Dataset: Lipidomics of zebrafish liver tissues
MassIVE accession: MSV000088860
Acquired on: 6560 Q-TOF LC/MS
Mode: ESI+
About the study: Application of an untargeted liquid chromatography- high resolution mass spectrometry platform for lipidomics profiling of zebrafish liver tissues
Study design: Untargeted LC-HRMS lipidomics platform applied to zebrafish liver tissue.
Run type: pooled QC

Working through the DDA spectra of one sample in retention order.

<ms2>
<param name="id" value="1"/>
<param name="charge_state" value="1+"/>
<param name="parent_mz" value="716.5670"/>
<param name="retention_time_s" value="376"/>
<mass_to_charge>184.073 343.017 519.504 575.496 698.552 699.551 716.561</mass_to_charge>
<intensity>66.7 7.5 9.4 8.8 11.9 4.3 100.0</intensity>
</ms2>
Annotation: Lipid: PC O-32:2 (C40H78NO7P, [M+H]+).

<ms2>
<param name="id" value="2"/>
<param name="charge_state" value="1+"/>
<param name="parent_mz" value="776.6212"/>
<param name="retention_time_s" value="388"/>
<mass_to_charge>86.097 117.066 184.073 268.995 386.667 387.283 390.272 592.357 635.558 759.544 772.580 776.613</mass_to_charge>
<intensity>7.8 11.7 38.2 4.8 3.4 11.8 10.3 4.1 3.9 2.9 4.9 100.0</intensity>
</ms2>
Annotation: Fragments: 635.558 C40H75O5+, 184.073 C5H15NO4P+, 86.097 C5H12N+. [M+H]+ of PC 35:0, C43H86NO8P (rule-based lipid annotation).

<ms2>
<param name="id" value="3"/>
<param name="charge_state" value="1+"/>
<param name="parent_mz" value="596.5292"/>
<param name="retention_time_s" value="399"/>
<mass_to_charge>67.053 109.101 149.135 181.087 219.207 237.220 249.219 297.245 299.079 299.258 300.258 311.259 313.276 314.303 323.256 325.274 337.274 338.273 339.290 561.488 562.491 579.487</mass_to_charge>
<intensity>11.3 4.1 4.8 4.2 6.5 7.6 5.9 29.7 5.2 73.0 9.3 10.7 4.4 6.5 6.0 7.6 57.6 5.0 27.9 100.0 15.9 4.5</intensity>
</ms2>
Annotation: Main product ions: 561.488 C36H65O4+, 339.290 C21H39O3+, 337.274 C21H37O3+, 299.258 C18H35O3+. Ion formula C36H70NO5+; adduct and structure open. Likely class: Glycerolipids.

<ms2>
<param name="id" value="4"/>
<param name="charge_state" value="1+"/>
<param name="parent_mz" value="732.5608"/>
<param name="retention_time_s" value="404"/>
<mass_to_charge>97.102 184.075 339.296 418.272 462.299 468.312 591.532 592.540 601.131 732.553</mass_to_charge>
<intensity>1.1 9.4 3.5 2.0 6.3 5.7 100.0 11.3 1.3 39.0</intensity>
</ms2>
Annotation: Level 3: PE 35:1 | C40H78NO8P | [M+H]+.

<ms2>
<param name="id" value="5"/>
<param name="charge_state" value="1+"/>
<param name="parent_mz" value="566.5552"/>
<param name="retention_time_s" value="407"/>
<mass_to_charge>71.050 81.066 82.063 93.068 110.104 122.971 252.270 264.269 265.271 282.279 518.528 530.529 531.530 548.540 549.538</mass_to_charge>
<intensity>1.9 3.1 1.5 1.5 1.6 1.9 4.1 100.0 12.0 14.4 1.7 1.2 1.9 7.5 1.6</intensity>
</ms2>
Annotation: Lipid: Cer 18:1;O2/18:0 (C36H71NO3, [M+H]+).
